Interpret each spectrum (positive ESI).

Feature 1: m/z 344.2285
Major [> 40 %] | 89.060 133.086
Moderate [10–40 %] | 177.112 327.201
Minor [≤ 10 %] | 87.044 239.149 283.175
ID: C14H30O8, seen as [M+NH4]+; assigned to heptaethylene glycol, OCCOCCOCCOCCOCCOCCOCCO. Class: Organooxygen compounds. Confidence 0.96. Retention 192 s.
Candidates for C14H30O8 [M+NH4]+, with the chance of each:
heptaethylene glycol, OCCOCCOCCOCCOCCOCCOCCO, p=0.96
something else, p=0.04
Assigned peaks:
m/z 89.060 C4H9O2+
m/z 327.201 C14H31O8+

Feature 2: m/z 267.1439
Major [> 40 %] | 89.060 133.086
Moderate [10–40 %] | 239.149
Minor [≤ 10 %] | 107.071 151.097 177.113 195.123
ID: Composition C11H23O7+; not identified further. Confidence 1.00. Retention 193 s.
Assigned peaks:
m/z 89.060 C4H9O2+
m/z 239.149 C10H23O6+

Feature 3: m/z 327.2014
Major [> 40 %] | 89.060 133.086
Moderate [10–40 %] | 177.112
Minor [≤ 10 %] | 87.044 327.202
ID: Composition C14H31O8+; not identified further. Class: Organooxygen compounds. Confidence 1.00. Retention 194 s.
Assigned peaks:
m/z 89.060 C4H9O2+
m/z 327.202 precursor

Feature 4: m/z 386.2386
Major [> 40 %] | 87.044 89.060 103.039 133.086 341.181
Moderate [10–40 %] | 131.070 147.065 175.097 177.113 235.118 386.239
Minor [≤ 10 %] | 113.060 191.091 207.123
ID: C16H36NO9+; most likely C16H32O9 as [M+NH4]+. No structure assigned. Confidence 0.97. Retention 197 s.
Candidates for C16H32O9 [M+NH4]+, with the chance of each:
CCOC(=O)COCCOCCOCCOCCOCCOCCO, p=0.16
something else, p=0.84
Assigned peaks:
m/z 87.044 C4H7O2+
m/z 89.060 C4H9O2+
m/z 103.039 C4H7O3+
m/z 113.060 C6H9O2+
m/z 131.070 C6H11O3+
m/z 147.065 C6H11O4+
m/z 175.097 C8H15O4+
m/z 191.091 C8H15O5+
m/z 207.123 C9H19O5+
m/z 341.181 C14H29O9+
m/z 386.239 precursor

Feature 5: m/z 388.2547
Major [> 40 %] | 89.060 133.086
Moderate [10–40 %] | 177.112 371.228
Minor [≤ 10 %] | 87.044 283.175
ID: C16H34O9, seen as [M+NH4]+; assigned to Octaethylene glycol, OCCOCCOCCOCCOCCOCCOCCOCCO. Class: Organooxygen compounds. Confidence 0.91. Retention 211 s.
Candidates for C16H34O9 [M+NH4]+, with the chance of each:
Octaethylene glycol, OCCOCCOCCOCCOCCOCCOCCOCCO, p=0.91
something else, p=0.09
Assigned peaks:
m/z 87.044 C4H7O2+
m/z 89.060 C4H9O2+
m/z 371.228 C16H35O9+

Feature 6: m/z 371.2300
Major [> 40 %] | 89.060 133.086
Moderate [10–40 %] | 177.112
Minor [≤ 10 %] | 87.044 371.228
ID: C16H34O9, seen as [M+H]+; assigned to Octaethylene glycol, OCCOCCOCCOCCOCCOCCOCCOCCO. Class: Organooxygen compounds. Confidence 0.92. Retention 214 s.
Candidates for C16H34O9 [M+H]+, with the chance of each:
Octaethylene glycol, OCCOCCOCCOCCOCCOCCOCCOCCO, p=0.92
something else, p=0.08
Assigned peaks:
m/z 87.044 C4H7O2+
m/z 89.060 C4H9O2+
m/z 371.228 precursor

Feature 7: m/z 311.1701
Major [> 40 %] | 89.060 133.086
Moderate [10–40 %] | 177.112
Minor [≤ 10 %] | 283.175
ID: Composition C13H27O8+; not identified further. Confidence 0.99. Retention 217 s.
Assigned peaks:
m/z 89.060 C4H9O2+
m/z 283.175 C12H27O7+

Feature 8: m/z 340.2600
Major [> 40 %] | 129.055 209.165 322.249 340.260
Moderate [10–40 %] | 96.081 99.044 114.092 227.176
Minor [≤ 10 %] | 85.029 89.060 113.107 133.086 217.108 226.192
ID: Composition C18H34N3O3+; not identified further. Confidence 0.92. Retention 224 s.
Assigned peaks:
m/z 85.029 C4H5O2+
m/z 96.081 C6H10N+
m/z 99.044 C5H7O2+
m/z 113.107 C6H13N2+
m/z 114.092 C6H12NO+
m/z 129.055 C6H9O3+
m/z 209.165 C12H21N2O+
m/z 226.192 C12H24N3O+
m/z 227.176 C12H23N2O2+
m/z 322.249 C18H32N3O2+
m/z 340.260 precursor

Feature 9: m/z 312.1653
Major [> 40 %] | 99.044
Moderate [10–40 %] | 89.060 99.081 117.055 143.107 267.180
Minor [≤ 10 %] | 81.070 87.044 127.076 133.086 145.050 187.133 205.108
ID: C12H26NO8+; most likely C12H22O8 as [M+NH4]+. No structure assigned. Confidence 0.92. Retention 224 s.
Candidates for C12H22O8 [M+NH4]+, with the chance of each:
O=C(O)CCOCCOCCOCCOCCC(=O)O, p=0.26
something else, p=0.74
Assigned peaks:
m/z 81.070 C6H9+
m/z 87.044 C4H7O2+
m/z 89.060 C4H9O2+
m/z 99.044 C5H7O2+
m/z 99.081 C6H11O+
m/z 117.055 C5H9O3+
m/z 127.076 C7H11O2+
m/z 143.107 C8H15O2+
m/z 145.050 C6H9O4+

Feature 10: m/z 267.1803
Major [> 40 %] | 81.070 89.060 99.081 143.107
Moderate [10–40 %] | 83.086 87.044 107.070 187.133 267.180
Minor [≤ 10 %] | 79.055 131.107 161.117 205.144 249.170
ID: Composition C12H27O6+; not identified further. Class: Organooxygen compounds. Confidence 1.00. Retention 225 s.
Assigned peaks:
m/z 79.055 C6H7+
m/z 81.070 C6H9+
m/z 83.086 C6H11+
m/z 87.044 C4H7O2+
m/z 89.060 C4H9O2+
m/z 99.081 C6H11O+
m/z 107.070 C4H11O3+
m/z 131.107 C7H15O2+
m/z 143.107 C8H15O2+
m/z 161.117 C8H17O3+
m/z 187.133 C10H19O3+
m/z 249.170 C12H25O5+
m/z 267.180 precursor

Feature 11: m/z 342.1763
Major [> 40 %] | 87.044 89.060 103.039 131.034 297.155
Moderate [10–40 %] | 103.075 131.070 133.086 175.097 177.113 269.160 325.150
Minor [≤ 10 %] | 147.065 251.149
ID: C13H28NO9+; most likely C13H24O9 as [M+NH4]+. No structure assigned. Confidence 0.97. Retention 227 s.
Assigned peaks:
m/z 87.044 C4H7O2+
m/z 89.060 C4H9O2+
m/z 103.039 C4H7O3+
m/z 103.075 C5H11O2+
m/z 131.034 C5H7O4+
m/z 131.070 C6H11O3+
m/z 147.065 C6H11O4+
m/z 175.097 C8H15O4+
m/z 251.149 C11H23O6+
m/z 269.160 C11H25O7+
m/z 297.155 C12H25O8+
m/z 325.150 C13H25O9+

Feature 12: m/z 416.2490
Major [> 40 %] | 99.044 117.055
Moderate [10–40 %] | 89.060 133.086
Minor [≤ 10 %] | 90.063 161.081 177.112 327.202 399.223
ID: C17H38NO10+; most likely C17H34O10 as [M+NH4]+. No structure assigned. Confidence 0.90. Retention 229 s.
Candidates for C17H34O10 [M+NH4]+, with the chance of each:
O=C(O)CCOCCOCCOCCOCCOCCOCCOCCO, p=0.26
O=C(CCOCCOCCOCCOCCOCCOCCO)OCCO (in silico), p=0.05
O=C(CCOCCOCCOCCOCCO)OCCOCCOCCO (in silico), p=0.03
something else, p=0.66
Assigned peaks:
m/z 89.060 C4H9O2+
m/z 99.044 C5H7O2+
m/z 117.055 C5H9O3+
m/z 161.081 C7H13O4+
m/z 327.202 C14H31O8+
m/z 399.223 C17H35O10+

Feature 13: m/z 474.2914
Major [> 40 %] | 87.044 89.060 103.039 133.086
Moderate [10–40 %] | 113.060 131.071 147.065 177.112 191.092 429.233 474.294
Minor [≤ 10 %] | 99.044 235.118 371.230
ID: C20H44NO11+; most likely C20H40O11 as [M+NH4]+. No structure assigned. Confidence 0.93. Retention 230 s.
Candidates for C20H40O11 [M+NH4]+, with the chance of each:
CCOC(=O)COCCOCCOCCOCCOCCOCCOCCOCCO (in silico), p=0.11
COC(=O)CCOCCOCCOCCOCCOCCOCCOCCOCCO, p=0.04
something else, p=0.85
Assigned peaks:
m/z 87.044 C4H7O2+
m/z 89.060 C4H9O2+
m/z 99.044 C5H7O2+
m/z 103.039 C4H7O3+
m/z 113.060 C6H9O2+
m/z 131.071 C6H11O3+
m/z 147.065 C6H11O4+
m/z 191.092 C8H15O5+
m/z 235.118 C10H19O6+
m/z 429.233 C18H37O11+
m/z 474.294 precursor

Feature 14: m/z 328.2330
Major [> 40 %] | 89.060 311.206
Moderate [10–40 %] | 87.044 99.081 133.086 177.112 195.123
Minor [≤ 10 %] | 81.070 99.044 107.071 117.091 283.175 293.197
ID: C14H34NO7+; most likely C14H30O7 as [M+NH4]+. No structure assigned. Confidence 1.00. Retention 233 s.
Candidates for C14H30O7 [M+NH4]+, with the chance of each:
CCC(CO)(CO)COCCOCCOCCOCCO, p=0.30
CC(O)COC(C)COCCOCCOCCOCCO (in silico), p=0.03
CCCOCC(O)COCCOCCOCCOCCO (in silico), p=0.03
something else, p=0.64
Assigned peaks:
m/z 81.070 C6H9+
m/z 87.044 C4H7O2+
m/z 89.060 C4H9O2+
m/z 99.044 C5H7O2+
m/z 99.081 C6H11O+
m/z 117.091 C6H13O2+
m/z 195.123 C8H19O5+
m/z 283.175 C12H27O7+
m/z 293.197 C14H29O6+
m/z 311.206 C14H31O7+

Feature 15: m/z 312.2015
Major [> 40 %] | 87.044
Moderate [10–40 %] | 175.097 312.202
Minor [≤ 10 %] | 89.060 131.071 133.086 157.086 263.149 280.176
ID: C13H30NO7+; most likely C13H26O7 as [M+NH4]+. No structure assigned. Class: Organooxygen compounds. Confidence 0.99. Retention 239 s.
Candidates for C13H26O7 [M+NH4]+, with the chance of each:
COCCOCCOCCOCCOCCOC(C)=O, p=0.18
2-methoxy-1,4,7,10,13,16-hexaoxacyclooctadecane, COC1COCCOCCOCCOCCOCCO1, p=0.07
COCCOCCOCCOCCOCCOCC=O, p=0.03
something else, p=0.72
Assigned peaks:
m/z 87.044 C4H7O2+
m/z 89.060 C4H9O2+
m/z 131.071 C6H11O3+
m/z 263.149 C12H23O6+
m/z 280.176 C12H26NO6+
m/z 312.202 precursor

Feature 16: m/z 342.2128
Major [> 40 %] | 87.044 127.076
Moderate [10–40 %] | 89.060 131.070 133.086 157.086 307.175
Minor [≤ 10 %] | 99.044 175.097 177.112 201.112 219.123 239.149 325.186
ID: C14H32NO8+; most likely C14H28O8 as [M+NH4]+. No structure assigned. Confidence 0.99. Retention 241 s.
Candidates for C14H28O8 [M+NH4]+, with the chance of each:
formylmethyl hexaethylene glycol, O=CCOCCOCCOCCOCCOCCOCCO, p=0.21
something else, p=0.79
Assigned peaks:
m/z 87.044 C4H7O2+
m/z 89.060 C4H9O2+
m/z 99.044 C5H7O2+
m/z 127.076 C7H11O2+
m/z 131.070 C6H11O3+
m/z 157.086 C8H13O3+
m/z 175.097 C8H15O4+
m/z 239.149 C10H23O6+
m/z 307.175 C14H27O7+
m/z 325.186 C14H29O8+

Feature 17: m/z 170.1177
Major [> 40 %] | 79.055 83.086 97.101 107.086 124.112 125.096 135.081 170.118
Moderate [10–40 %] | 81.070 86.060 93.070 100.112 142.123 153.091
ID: Composition C9H16NO2+; not identified further. Confidence 1.00. Retention 243 s.
Assigned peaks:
m/z 79.055 C6H7+
m/z 81.070 C6H9+
m/z 83.086 C6H11+
m/z 86.060 C4H8NO+
m/z 93.070 C7H9+
m/z 97.101 C7H13+
m/z 100.112 C6H14N+
m/z 107.086 C8H11+
m/z 124.112 C8H14N+
m/z 125.096 C8H13O+
m/z 135.081 C9H11O+
m/z 142.123 C8H16NO+
m/z 153.091 C9H13O2+
m/z 170.118 precursor

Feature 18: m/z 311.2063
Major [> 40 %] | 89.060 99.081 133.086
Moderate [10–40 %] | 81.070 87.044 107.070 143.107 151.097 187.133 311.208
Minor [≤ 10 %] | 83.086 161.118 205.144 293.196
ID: C14H31O7+; most likely C14H30O7 as [M+H]+. No structure assigned. Confidence 0.97. Retention 247 s.
Assigned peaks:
m/z 81.070 C6H9+
m/z 83.086 C6H11+
m/z 87.044 C4H7O2+
m/z 89.060 C4H9O2+
m/z 99.081 C6H11O+
m/z 107.070 C4H11O3+
m/z 143.107 C8H15O2+
m/z 151.097 C6H15O4+
m/z 161.118 C8H17O3+
m/z 205.144 C10H21O4+
m/z 293.196 C14H29O6+
m/z 311.208 precursor

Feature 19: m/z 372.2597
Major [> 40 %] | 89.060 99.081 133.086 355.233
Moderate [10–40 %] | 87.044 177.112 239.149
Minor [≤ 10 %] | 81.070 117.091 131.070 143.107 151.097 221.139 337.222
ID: C16H38NO8+; most likely C16H34O8 as [M+NH4]+. No structure assigned. Confidence 0.99. Retention 248 s.
Assigned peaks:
m/z 81.070 C6H9+
m/z 87.044 C4H7O2+
m/z 89.060 C4H9O2+
m/z 99.081 C6H11O+
m/z 117.091 C6H13O2+
m/z 143.107 C8H15O2+
m/z 239.149 C10H23O6+
m/z 337.222 C16H33O7+
m/z 355.233 C16H35O8+

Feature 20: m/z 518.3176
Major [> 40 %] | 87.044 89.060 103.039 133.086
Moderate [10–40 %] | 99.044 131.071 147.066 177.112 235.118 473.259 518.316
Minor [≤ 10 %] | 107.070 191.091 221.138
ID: C22H48NO12+; most likely C22H44O12 as [M+NH4]+. No structure assigned. Class: Carboxylic acids and derivatives. Confidence 0.92. Retention 249 s.
Candidates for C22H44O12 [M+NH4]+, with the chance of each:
CCOC(=O)COCCOCCOCCOCCOCCOCCOCCOCCOCCO (in silico), p=0.20
COC(=O)CCOCCOCCOCCOCCOCCOCCOCCOCCOCCO, p=0.03
something else, p=0.77
Assigned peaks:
m/z 87.044 C4H7O2+
m/z 89.060 C4H9O2+
m/z 99.044 C5H7O2+
m/z 103.039 C4H7O3+
m/z 131.071 C6H11O3+
m/z 147.066 C6H11O4+
m/z 191.091 C8H15O5+
m/z 235.118 C10H19O6+
m/z 473.259 C20H41O12+
m/z 518.316 precursor

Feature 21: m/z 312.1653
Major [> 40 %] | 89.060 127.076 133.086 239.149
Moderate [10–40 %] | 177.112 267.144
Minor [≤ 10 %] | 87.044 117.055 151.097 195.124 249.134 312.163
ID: Level 4: C12H22O8 | [M+NH4]+. Retention 252 s.
Assigned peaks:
m/z 87.044 C4H7O2+
m/z 89.060 C4H9O2+
m/z 127.076 C7H11O2+
m/z 151.097 C6H15O4+
m/z 239.149 C10H23O6+
m/z 267.144 C11H23O7+
m/z 312.163 precursor

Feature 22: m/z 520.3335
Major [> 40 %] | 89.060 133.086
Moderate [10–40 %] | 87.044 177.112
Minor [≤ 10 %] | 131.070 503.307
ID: [M+NH4]+, C22H46O12, OCCOCCOCCOCCOCCOCCOCCOCCOCCOCCOCCO, undecaethylene glycol [level 2]. Belongs to Organooxygen compounds. Retention 253 s.
Assigned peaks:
m/z 87.044 C4H7O2+
m/z 89.060 C4H9O2+
m/z 131.070 C6H11O3+
m/z 503.307 C22H47O12+

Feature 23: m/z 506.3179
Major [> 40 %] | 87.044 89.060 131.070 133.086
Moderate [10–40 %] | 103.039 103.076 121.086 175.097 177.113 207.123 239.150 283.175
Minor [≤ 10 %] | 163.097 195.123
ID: C21H48NO12+; most likely C21H44O12 as [M+NH4]+. No structure assigned. Class: Organooxygen compounds. Confidence 0.95. Retention 253 s.
Assigned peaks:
m/z 87.044 C4H7O2+
m/z 89.060 C4H9O2+
m/z 103.039 C4H7O3+
m/z 103.076 C5H11O2+
m/z 121.086 C5H13O3+
m/z 131.070 C6H11O3+
m/z 163.097 C7H15O4+
m/z 175.097 C8H15O4+
m/z 195.123 C8H19O5+
m/z 207.123 C9H19O5+
m/z 239.150 C10H23O6+
m/z 283.175 C12H27O7+

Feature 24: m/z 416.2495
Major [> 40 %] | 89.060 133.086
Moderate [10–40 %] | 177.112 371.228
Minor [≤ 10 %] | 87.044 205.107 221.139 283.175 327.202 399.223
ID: C17H38NO10+; most likely C17H34O10 as [M+NH4]+. No structure assigned. Confidence 0.93. Retention 254 s.
Candidates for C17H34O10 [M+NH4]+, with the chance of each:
O=COCCOCCOCCOCCOCCOCCOCCOCCO (in silico), p=0.20
something else, p=0.80
Assigned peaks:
m/z 87.044 C4H7O2+
m/z 89.060 C4H9O2+
m/z 205.107 C9H17O5+
m/z 283.175 C12H27O7+
m/z 371.228 C16H35O9+
m/z 399.223 C17H35O10+

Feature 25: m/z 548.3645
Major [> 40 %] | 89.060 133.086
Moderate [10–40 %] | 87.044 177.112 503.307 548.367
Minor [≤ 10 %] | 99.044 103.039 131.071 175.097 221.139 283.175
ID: C24H54NO12+; most likely C24H50O12 as [M+NH4]+. No structure assigned. Class: Organooxygen compounds. Confidence 0.94. Retention 255 s.
Candidates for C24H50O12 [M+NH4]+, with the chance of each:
CCOCCOCCOCCOCCOCCOCCOCCOCCOCCOCCOCCO (in silico), p=0.13
something else, p=0.87
Assigned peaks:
m/z 87.044 C4H7O2+
m/z 89.060 C4H9O2+
m/z 99.044 C5H7O2+
m/z 103.039 C4H7O3+
m/z 503.307 C22H47O12+
m/z 548.367 precursor

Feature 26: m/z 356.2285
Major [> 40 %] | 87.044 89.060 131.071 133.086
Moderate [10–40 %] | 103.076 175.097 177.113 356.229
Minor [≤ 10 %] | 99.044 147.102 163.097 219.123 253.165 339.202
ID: C15H34NO8+; most likely C15H30O8 as [M+NH4]+. No structure assigned. Confidence 0.92. Retention 257 s.
Candidates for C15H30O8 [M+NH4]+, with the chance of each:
COCCOCCOCCOCCOCCOCCC(=O)OC, p=0.40
COCCOCCOCCOCCOCCOCCOCC=O, p=0.04
something else, p=0.56
Assigned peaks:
m/z 87.044 C4H7O2+
m/z 89.060 C4H9O2+
m/z 99.044 C5H7O2+
m/z 103.076 C5H11O2+
m/z 131.071 C6H11O3+
m/z 163.097 C7H15O4+
m/z 175.097 C8H15O4+
m/z 253.165 C11H25O6+
m/z 339.202 C15H31O8+
m/z 356.229 precursor

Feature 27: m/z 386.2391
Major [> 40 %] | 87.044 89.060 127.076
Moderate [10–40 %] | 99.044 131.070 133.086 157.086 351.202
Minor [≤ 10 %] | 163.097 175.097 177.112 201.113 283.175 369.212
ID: C16H36NO9+; most likely C16H32O9 as [M+NH4]+. No structure assigned. Confidence 0.97. Retention 257 s.
Assigned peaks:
m/z 87.044 C4H7O2+
m/z 89.060 C4H9O2+
m/z 99.044 C5H7O2+
m/z 127.076 C7H11O2+
m/z 131.070 C6H11O3+
m/z 157.086 C8H13O3+
m/z 163.097 C7H15O4+
m/z 175.097 C8H15O4+
m/z 201.113 C10H17O4+
m/z 283.175 C12H27O7+
m/z 351.202 C16H31O8+
m/z 369.212 C16H33O9+

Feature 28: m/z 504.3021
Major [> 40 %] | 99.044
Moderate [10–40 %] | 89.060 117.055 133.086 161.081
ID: C21H46NO12+; most likely C21H42O12 as [M+NH4]+. No structure assigned. Class: Carboxylic acids and derivatives. Confidence 0.94. Retention 258 s.
Candidates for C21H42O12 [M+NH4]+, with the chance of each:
O=C(O)CCOCCOCCOCCOCCOCCOCCOCCOCCOCCO, p=0.26
O=C(CCOCCOCCOCCOCCOCCOCCOCCOCCO)OCCO (in silico), p=0.07
something else, p=0.67
Assigned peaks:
m/z 89.060 C4H9O2+
m/z 99.044 C5H7O2+
m/z 117.055 C5H9O3+
m/z 161.081 C7H13O4+

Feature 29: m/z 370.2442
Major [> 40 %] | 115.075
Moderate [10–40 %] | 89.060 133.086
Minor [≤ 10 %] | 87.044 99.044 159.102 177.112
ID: C16H36NO8+; most likely C16H32O8 as [M+NH4]+. No structure assigned. Confidence 0.98. Retention 258 s.
Assigned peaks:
m/z 87.044 C4H7O2+
m/z 89.060 C4H9O2+
m/z 99.044 C5H7O2+
m/z 115.075 C6H11O2+
m/z 159.102 C8H15O3+

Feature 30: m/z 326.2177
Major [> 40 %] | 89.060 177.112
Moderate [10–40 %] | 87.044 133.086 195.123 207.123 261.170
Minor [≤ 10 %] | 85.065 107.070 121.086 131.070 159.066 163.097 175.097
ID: C14H32NO7+; most likely C14H28O7 as [M+NH4]+. No structure assigned. Confidence 0.99. Retention 259 s.
Assigned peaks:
m/z 85.065 C5H9O+
m/z 87.044 C4H7O2+
m/z 89.060 C4H9O2+
m/z 121.086 C5H13O3+
m/z 131.070 C6H11O3+
m/z 159.066 C7H11O4+
m/z 175.097 C8H15O4+
m/z 195.123 C8H19O5+
m/z 207.123 C9H19O5+
m/z 261.170 C13H25O5+

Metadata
Source given for the study: environmental samples
Acquired on: Q Exactive
Preparation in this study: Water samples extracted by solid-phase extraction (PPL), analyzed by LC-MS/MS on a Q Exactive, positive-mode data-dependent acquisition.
Sample metadata: setting: coral reef, Moorea; extract: solid-phase extraction (PPL); material: reef seawater dissolved organic matter (PPL extract)
Dataset: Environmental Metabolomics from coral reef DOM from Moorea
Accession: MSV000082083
